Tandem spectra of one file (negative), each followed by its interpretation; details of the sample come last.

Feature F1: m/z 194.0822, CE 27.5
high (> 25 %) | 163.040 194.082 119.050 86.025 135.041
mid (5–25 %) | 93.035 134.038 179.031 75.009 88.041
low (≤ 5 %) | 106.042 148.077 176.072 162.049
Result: C10H12NO3-; most likely C10H13NO3 as [M-H]-. No structure assigned. Class: Carboxylic acids and derivatives.
Assigned peaks: 75.009 C2H3O3- loss of C8H9N | 86.025 C3H4NO2- loss of C7H8O | 88.041 C3H6NO2- loss of C7H6O | 93.035 C6H5O- loss of C4H7NO2 | 119.050 C8H7O- loss of C2H5NO2 | 148.077 C9H10NO- loss of CH2O2 | 163.040 C9H7O3- loss of CH5N | 194.082 C10H12NO3- (precursor)
Candidates for C10H13NO3 [M-H]-, with the chance of each: N-Methyltyrosine, CNC(Cc1ccc(O)cc1)C(=O)O: 0.34 | other: 0.66

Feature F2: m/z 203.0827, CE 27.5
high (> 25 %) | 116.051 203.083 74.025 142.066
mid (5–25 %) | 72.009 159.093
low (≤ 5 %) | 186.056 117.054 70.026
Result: [M-H]- of Tryptophan (C11H12N2O2); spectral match. C(N)(Cc1c[nH]c2ccccc12)C(=O)O. Class: Indoles and derivatives.
Assigned peaks: 72.009 C2H2NO2- loss of C9H9N | 74.025 C2H4NO2- glycinate | 116.051 C8H6N- (piece *c1c[nH]c2ccccc12) | 142.066 C10H8N- loss of CH3NO2 | 159.093 C10H11N2- loss of CO2 | 186.056 C11H8NO2- loss of NH3 | 203.083 C11H11N2O2- (precursor)

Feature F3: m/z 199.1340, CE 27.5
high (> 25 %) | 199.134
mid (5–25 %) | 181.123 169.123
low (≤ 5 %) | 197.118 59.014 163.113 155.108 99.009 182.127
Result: The ion is C11H19O3-.
Assigned peaks: 59.014 C2H3O2- loss of C9H16O | 99.009 C4H3O3- loss of C7H16 | 155.108 C9H15O2- loss of C2H4O | 163.113 C11H15O- loss of 2 H2O | 169.123 C10H17O2- loss of CH2O | 181.123 C11H17O2- loss of H2O | 199.134 C11H19O3- (precursor)

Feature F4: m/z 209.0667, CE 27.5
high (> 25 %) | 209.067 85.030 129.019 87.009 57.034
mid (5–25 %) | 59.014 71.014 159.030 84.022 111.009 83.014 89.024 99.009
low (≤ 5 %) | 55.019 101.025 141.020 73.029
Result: C7H13O7-; most likely C7H14O7 as [M-H]-. No structure assigned.
Assigned peaks: 55.019 C3H3O- loss of C4H10O6 | 57.034 C3H5O- loss of C4H8O6 | 59.014 C2H3O2- loss of C5H10O5 | 71.014 C3H3O2- loss of C4H10O5 | 83.014 C4H3O2- loss of C3H10O5 | 85.030 C4H5O2- loss of C3H8O5 | 87.009 C3H3O3- loss of C4H10O4 | 89.024 C3H5O3- loss of C4H8O4 | 99.009 C4H3O3- loss of C3H10O4 | 101.025 C4H5O3- loss of C3H8O4 | 111.009 C5H3O3- loss of C2H10O4 | 129.019 C5H5O4- loss of C2H8O3 | 141.020 C6H5O4- loss of CH8O3 | 159.030 C6H7O5- loss of CH6O2 | 209.067 C7H13O7- (precursor)
Candidates for C7H14O7 [M-H]-, with the chance of each: 2,4,5,6-tetrahydroxy-3-methoxyhexanoic acid, COC(C(O)C(=O)O)C(O)C(O)CO (in silico): 0.12 | COC(CO)C(O)C(O)C(O)C(=O)O (in silico): 0.03 | other: 0.85

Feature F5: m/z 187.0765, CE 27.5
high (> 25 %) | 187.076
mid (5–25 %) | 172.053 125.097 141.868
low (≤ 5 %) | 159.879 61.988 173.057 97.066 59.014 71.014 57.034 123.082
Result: C12H11O2-; most likely C12H12O2 as [M-H]-. No structure assigned. Class: Naphthalenes.
Assigned peaks: 59.014 C2H3O2- loss of C10H8 | 71.014 C3H3O2- loss of C9H8 | 172.053 C11H8O2-• | 187.076 C12H11O2- (precursor)

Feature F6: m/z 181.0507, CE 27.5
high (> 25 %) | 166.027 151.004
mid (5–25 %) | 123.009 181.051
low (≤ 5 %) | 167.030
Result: The ion is C9H9O4-. Class: Phenols.
Assigned peaks: 166.027 C8H6O4-• | 181.051 C9H9O4- (precursor)

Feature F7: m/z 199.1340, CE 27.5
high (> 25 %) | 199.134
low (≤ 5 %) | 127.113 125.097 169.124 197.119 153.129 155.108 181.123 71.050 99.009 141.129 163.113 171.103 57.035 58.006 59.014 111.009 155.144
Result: The ion is C11H19O3-.
Assigned peaks: 57.035 C3H5O- loss of C8H14O2 | 59.014 C2H3O2- loss of C9H16O | 71.050 C4H7O- loss of C7H12O2 | 99.009 C4H3O3- loss of C7H16 | 125.097 C8H13O- loss of C3H6O2 | 127.113 C8H15O- loss of C3H4O2 | 141.129 C9H17O- loss of C2H2O2 | 153.129 C10H17O- loss of CH2O2 | 155.108 C9H15O2- loss of C2H4O | 155.144 C10H19O- loss of CO2 | 163.113 C11H15O- loss of 2 H2O | 169.124 C10H17O2- loss of CH2O | 171.103 C9H15O3- loss of C2H4 | 181.123 C11H17O2- loss of H2O | 199.134 C11H19O3- (precursor)

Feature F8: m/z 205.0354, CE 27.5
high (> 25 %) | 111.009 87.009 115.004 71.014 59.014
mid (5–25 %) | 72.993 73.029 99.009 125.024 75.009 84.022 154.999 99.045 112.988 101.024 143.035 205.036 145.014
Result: C7H9O7-; most likely C7H10O7 as [M-H]-. No structure assigned.
Assigned peaks: 59.014 C2H3O2- loss of C5H6O5 | 71.014 C3H3O2- loss of C4H6O5 | 72.993 C2HO3- loss of C5H8O4 | 73.029 C3H5O2- loss of C4H4O5 | 75.009 C2H3O3- loss of C5H6O4 | 87.009 C3H3O3- loss of C4H6O4 | 99.009 C4H3O3- loss of C3H6O4 | 99.045 C5H7O2- loss of C2H2O5 | 101.024 C4H5O3- loss of C3H4O4 | 111.009 C5H3O3- loss of C2H6O4 | 112.988 C4HO4- loss of C3H8O3 | 115.004 C4H3O4- loss of C3H6O3 | 125.024 C6H5O3- loss of CH4O4 | 143.035 C6H7O4- loss of CH2O3 | 145.014 C5H5O5- loss of C2H4O2 | 205.036 C7H9O7- (precursor)

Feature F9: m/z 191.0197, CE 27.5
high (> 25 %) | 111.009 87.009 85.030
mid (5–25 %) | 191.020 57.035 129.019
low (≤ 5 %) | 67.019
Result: Putatively Citric acid (C6H8O7, [M-H]-): O=C(O)CC(O)(CC(=O)O)C(=O)O. (Organic acids and derivatives / Carboxylic acids and derivatives).
Assigned peaks: 57.035 C3H5O- loss of C3H2O6 | 85.030 C4H5O2- loss of C2H2O5 | 87.009 C3H3O3- loss of C3H4O4 | 111.009 C5H3O3- loss of CH4O4 | 129.019 C5H5O4- loss of CH2O3 | 191.020 C6H7O7- (precursor)

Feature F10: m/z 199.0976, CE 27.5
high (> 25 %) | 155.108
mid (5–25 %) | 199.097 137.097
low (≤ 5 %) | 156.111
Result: C10H15O4-; most likely C10H16O4 as [M-H]-. No structure assigned.
Assigned peaks: 137.097 C9H13O- loss of CH2O3 | 155.108 C9H15O2- loss of CO2 | 199.097 C10H15O4- (precursor)
Candidates for C10H16O4 [M-H]-, with the chance of each: 2,7-dimethyloct-4-enedioic acid, CC(CC=CCC(C)C(=O)O)C(=O)O: 0.11 | 2,6R-Dimethyl-2E-octen-1,8-dioic acid, CC(=CCCC(C)CC(=O)O)C(=O)O: 0.07 | other: 0.82

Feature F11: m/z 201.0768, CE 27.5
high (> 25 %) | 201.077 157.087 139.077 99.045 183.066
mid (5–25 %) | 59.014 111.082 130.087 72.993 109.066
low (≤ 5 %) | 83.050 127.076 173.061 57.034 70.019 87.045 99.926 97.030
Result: C9H13O5-; most likely C9H14O5 as [M-H]-. No structure assigned.
Assigned peaks: 57.034 C3H5O- loss of C6H8O4 | 59.014 C2H3O2- loss of C7H10O3 | 72.993 C2HO3- loss of C7H12O2 | 83.050 C5H7O- loss of C4H6O4 | 87.045 C4H7O2- loss of C5H6O3 | 97.030 C5H5O2- loss of C4H8O3 | 99.045 C5H7O2- loss of C4H6O3 | 109.066 C7H9O- loss of C2H4O4 | 111.082 C7H11O- loss of C2H2O4 | 127.076 C7H11O2- loss of C2H2O3 | 139.077 C8H11O2- loss of CH2O3 | 157.087 C8H13O3- loss of CO2 | 183.066 C9H11O4- loss of H2O | 201.077 C9H13O5- (precursor)

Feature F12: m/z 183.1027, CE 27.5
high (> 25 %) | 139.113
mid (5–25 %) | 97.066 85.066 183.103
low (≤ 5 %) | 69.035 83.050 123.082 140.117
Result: C10H15O3-; most likely C10H16O3 as [M-H]-. No structure assigned.
Assigned peaks: 69.035 C4H5O- loss of C6H10O2 | 83.050 C5H7O- loss of C5H8O2 | 85.066 C5H9O- loss of C5H6O2 | 97.066 C6H9O- loss of C4H6O2 | 123.082 C8H11O- loss of C2H4O2 | 139.113 C9H15O- loss of CO2 | 183.103 C10H15O3- (precursor)

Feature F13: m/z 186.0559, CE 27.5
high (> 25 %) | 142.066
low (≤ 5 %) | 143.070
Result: C11H8NO2-; most likely C11H9NO2 as [M-H]-. No structure assigned.
Assigned peaks: 142.066 C10H8N- loss of CO2
Candidates for C11H9NO2 [M-H]-, with the chance of each: Indoleacrylic acid, O=C(O)C=Cc1c[nH]c2ccccc12: 0.41 | 1-methyl-1,4-dihydrofuro[3,4-b]indol-3-one, CC1OC(=O)c2[nH]c3ccccc3c21: 0.04 | other: 0.55

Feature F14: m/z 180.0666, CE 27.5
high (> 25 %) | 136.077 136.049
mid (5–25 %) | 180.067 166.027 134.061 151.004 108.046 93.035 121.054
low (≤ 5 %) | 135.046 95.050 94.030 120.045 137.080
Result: The ion is C9H10NO3-.
Assigned peaks: 93.035 C6H5O- loss of C3H5NO2 | 108.046 C6H6NO- loss of C3H4O2 | 134.061 C8H8NO- loss of CH2O2 | 135.046 C8H7O2- loss of CH3NO | 136.077 C8H10NO- loss of CO2 | 180.067 C9H10NO3- (precursor)

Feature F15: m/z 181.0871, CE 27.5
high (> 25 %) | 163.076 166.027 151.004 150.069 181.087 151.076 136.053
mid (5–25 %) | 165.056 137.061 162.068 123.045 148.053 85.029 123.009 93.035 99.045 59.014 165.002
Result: C10H13O3-; most likely C10H14O3 as [M-H]-. No structure assigned.
Assigned peaks: 59.014 C2H3O2- loss of C8H10O | 85.029 C4H5O2- loss of C6H8O | 93.035 C6H5O- loss of C4H8O2 | 99.045 C5H7O2- loss of C5H6O | 123.045 C7H7O2- loss of C3H6O | 136.053 C8H8O2-• | 137.061 C8H9O2- loss of C2H4O | 148.053 C9H8O2-• | 150.069 C9H10O2-• | 151.076 C9H11O2- loss of CH2O | 162.068 C10H10O2-• | 163.076 C10H11O2- loss of H2O | 165.056 C9H9O3- loss of CH4 | 181.087 C10H13O3- (precursor)

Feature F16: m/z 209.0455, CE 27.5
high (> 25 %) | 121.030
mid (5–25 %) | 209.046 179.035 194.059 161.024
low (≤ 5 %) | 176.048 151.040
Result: C10H9O5-; most likely C10H10O5 as [M-H]-. No structure assigned.
Assigned peaks: 121.030 C7H5O2- loss of C3H4O3 | 161.024 C9H5O3- loss of CH4O2 | 179.035 C9H7O4- loss of CH2O | 209.046 C10H9O5- (precursor)

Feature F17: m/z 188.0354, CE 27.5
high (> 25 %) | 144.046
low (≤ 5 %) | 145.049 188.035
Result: C10H6NO3-; most likely C10H7NO3 as [M-H]-. No structure assigned.
Assigned peaks: 144.046 C9H6NO- loss of CO2 | 188.035 C10H6NO3- (precursor)
Candidates for C10H7NO3 [M-H]-, with the chance of each: Kynurenic acid, O=C(O)c1cc(=O)c2ccccc2[nH]1: 0.36 | 4-oxo-1H-quinoline-3-carboxylic acid, O=C(O)c1cnc2ccccc2c1O: 0.04 | other: 0.60

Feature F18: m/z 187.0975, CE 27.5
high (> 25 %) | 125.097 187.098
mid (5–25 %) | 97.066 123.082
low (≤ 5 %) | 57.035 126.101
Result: Level 2: Azelaic acid | C9H16O4 | [M-H]- | O=C(O)CCCCCCCC(=O)O In shorthand, FA 9:1;O2.
Assigned peaks: 57.035 C3H5O- loss of C6H10O3 | 97.066 C6H9O- loss of C3H6O3 | 123.082 C8H11O- loss of CH2O2 + H2O | 125.097 C8H13O- loss of CH2O3 | 187.098 C9H15O4- (precursor)

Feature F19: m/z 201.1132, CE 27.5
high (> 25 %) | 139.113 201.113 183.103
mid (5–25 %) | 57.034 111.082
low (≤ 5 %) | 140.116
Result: [M-H]-, C10H18O4, O=C(O)CCCCCCCCC(=O)O, Sebacic acid [level 2] In shorthand, FA 10:1;O2. Compound class: Fatty Acyls.
Assigned peaks: 57.034 C3H5O- loss of C7H12O3 | 111.082 C7H11O- loss of C3H6O3 | 139.113 C9H15O- loss of CH2O3 | 183.103 C10H15O3- loss of H2O | 201.113 C10H17O4- (precursor)

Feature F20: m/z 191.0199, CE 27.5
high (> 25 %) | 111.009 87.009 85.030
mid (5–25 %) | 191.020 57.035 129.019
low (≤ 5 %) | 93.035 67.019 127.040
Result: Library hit: Citric acid; C6H8O7; [M-H]-; O=C(O)CC(O)(CC(=O)O)C(=O)O.
Assigned peaks: 57.035 C3H5O- loss of C3H2O6 | 85.030 C4H5O2- loss of C2H2O5 | 87.009 C3H3O3- loss of C3H4O4 | 111.009 C5H3O3- loss of CH4O4 | 129.019 C5H5O4- loss of CH2O3 | 191.020 C6H7O7- (precursor)

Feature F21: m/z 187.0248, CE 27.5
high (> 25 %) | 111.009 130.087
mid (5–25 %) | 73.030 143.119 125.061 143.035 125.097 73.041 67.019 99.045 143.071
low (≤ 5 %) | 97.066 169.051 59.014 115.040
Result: C7H7O6-; most likely C7H8O6 as [M-H]-. No structure assigned.
Assigned peaks: 59.014 C2H3O2- loss of C5H4O4 | 67.019 C4H3O- loss of C3H4O5 | 73.030 C3H5O2- loss of C4H2O4 | 99.045 C5H7O2- loss of C2O4 | 111.009 C5H3O3- loss of C2H4O3 | 143.035 C6H7O4- loss of CO2
Candidates for C7H8O6 [M-H]-, with the chance of each: 2-(methoxycarbonylmethyl)but-2-enedioic acid, COC(=O)CC(=CC(=O)O)C(=O)O: 0.08 | 3-(methoxycarbonyl)pent-2-enedioic acid, COC(=O)C(=CC(=O)O)CC(=O)O: 0.04 | other: 0.88

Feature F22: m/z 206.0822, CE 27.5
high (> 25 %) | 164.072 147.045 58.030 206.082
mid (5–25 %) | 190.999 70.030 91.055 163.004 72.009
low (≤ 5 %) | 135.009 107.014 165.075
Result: Level 2: N-acetylphenylalanine | C11H13NO3 | [M-H]- | CC(=O)NC(Cc1ccccc1)C(=O)O.
Assigned peaks: 58.030 C2H4NO- loss of C9H8O2 | 70.030 C3H4NO- loss of C8H8O2 | 72.009 C2H2NO2- loss of C9H10O | 91.055 C7H7- (piece *Cc1ccccc1) | 147.045 C9H7O2- (piece *C(Cc1ccccc1)C(=O)O) | 164.072 C9H10NO2- loss of C2H2O | 206.082 C11H12NO3- (precursor)

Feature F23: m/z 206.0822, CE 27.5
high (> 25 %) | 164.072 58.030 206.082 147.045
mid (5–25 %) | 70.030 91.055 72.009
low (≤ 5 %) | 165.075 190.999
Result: C11H13NO3, seen as [M-H]-. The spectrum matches N-acetylphenylalanine, CC(=O)NC(Cc1ccccc1)C(=O)O (MSI level 2). Compound class: Organic acids and derivatives > Carboxylic acids and derivatives.
Assigned peaks: 58.030 C2H4NO- loss of C9H8O2 | 70.030 C3H4NO- loss of C8H8O2 | 72.009 C2H2NO2- loss of C9H10O | 91.055 C7H7- (piece *Cc1ccccc1) | 147.045 C9H7O2- (piece *C(Cc1ccccc1)C(=O)O) | 164.072 C9H10NO2- loss of C2H2O | 206.082 C11H12NO3- (precursor)

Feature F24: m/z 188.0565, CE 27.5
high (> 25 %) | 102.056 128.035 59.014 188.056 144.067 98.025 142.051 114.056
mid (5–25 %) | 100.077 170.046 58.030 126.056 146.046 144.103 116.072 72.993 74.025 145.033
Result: Formula C7H11NO5, ion [M-H]-. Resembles N-acetyl-dl-glutamic acid (CC(=O)NC(CCC(=O)O)C(=O)O) but not peak for peak; possibly an isomer. Compound class: Organic acids and derivatives > Carboxylic acids and derivatives.
Assigned peaks: 58.030 C2H4NO- loss of C5H6O4 | 59.014 C2H3O2- loss of C5H7NO3 | 74.025 C2H4NO2- loss of C5H6O3 | 98.025 C4H4NO2- loss of C3H6O3 | 100.077 C5H10NO- loss of C2O4 | 102.056 C4H8NO2- loss of C3H2O3 | 126.056 C6H8NO2- loss of CH2O3 | 128.035 C5H6NO3- loss of C2H4O2 | 144.067 C6H10NO3- loss of CO2 | 146.046 C5H8NO4- loss of C2H2O | 170.046 C7H8NO4- loss of H2O | 188.056 C7H10NO5- (precursor)

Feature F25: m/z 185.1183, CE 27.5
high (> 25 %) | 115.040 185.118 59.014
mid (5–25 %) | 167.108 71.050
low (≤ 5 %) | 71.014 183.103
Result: C10H17O3-; most likely C10H18O3 as [M-H]-. No structure assigned.
Assigned peaks: 59.014 C2H3O2- loss of C8H14O | 71.014 C3H3O2- loss of C7H14O | 71.050 C4H7O- loss of C6H10O2 | 115.040 C5H7O3- loss of C5H10 | 167.108 C10H15O2- loss of H2O | 185.118 C10H17O3- (precursor)

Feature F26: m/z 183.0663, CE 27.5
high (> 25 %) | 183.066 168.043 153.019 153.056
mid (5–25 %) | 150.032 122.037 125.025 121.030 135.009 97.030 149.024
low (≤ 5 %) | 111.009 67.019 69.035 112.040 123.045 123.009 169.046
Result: C9H11O4-; most likely C9H12O4 as [M-H]-. No structure assigned.
Assigned peaks: 67.019 C4H3O- loss of C5H8O3 | 97.030 C5H5O2- loss of C4H6O2 | 111.009 C5H3O3- loss of C4H8O | 121.030 C7H5O2- loss of C2H6O2 | 122.037 C7H6O2-• | 125.025 C6H5O3- loss of C3H6O | 149.024 C8H5O3- loss of CH6O | 150.032 C8H6O3-• | 153.019 C7H5O4- loss of C2H6 | 153.056 C8H9O3- loss of CH2O | 168.043 C8H8O4-• | 183.066 C9H11O4- (precursor)
Candidates for C9H12O4 [M-H]-, with the chance of each: COc1cc(CO)cc(OC)c1O: 0.13 | other: 0.87

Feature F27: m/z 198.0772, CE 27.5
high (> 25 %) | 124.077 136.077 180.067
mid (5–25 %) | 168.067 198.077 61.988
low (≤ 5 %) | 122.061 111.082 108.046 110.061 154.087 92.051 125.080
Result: C9H12NO4-; most likely C9H13NO4 as [M-H]-. No structure assigned.
Assigned peaks: 108.046 C6H6NO- loss of C3H6O3 | 111.082 C7H11O- loss of C2HNO3 | 122.061 C7H8NO- loss of C2H4O3 | 124.077 C7H10NO- loss of C2H2O3 | 136.077 C8H10NO- loss of CH2O3 | 168.067 C8H10NO3- loss of CH2O | 180.067 C9H10NO3- loss of H2O | 198.077 C9H12NO4- (precursor)

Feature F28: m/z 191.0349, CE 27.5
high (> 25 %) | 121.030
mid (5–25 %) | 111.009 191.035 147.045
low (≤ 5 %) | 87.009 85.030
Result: C10H7O4-; most likely C10H8O4 as [M-H]-. No structure assigned.
Assigned peaks: 87.009 C3H3O3- loss of C7H4O | 111.009 C5H3O3- loss of C5H4O | 121.030 C7H5O2- loss of C3H2O2 | 147.045 C9H7O2- loss of CO2 | 191.035 C10H7O4- (precursor)

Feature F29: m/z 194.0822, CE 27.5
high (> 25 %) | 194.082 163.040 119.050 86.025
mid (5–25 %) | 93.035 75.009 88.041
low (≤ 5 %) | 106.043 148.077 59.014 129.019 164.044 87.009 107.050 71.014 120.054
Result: C10H12NO3-; most likely C10H13NO3 as [M-H]-. No structure assigned. Class: Carboxylic acids and derivatives.
Assigned peaks: 59.014 C2H3O2- loss of C8H9NO | 75.009 C2H3O3- loss of C8H9N | 86.025 C3H4NO2- loss of C7H8O | 88.041 C3H6NO2- loss of C7H6O | 93.035 C6H5O- loss of C4H7NO2 | 119.050 C8H7O- loss of C2H5NO2 | 148.077 C9H10NO- loss of CH2O2 | 163.040 C9H7O3- loss of CH5N | 194.082 C10H12NO3- (precursor)
Candidates for C10H13NO3 [M-H]-, with the chance of each: N-Methyltyrosine, CNC(Cc1ccc(O)cc1)C(=O)O: 0.34 | other: 0.66

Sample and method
Species named by the depositors: Pterocarpus macrocarpus
Acquired on: Q Exactive
Project: Reference metabolome of Pterocarpus macrocarpus, several tissues, redundant spectra removed
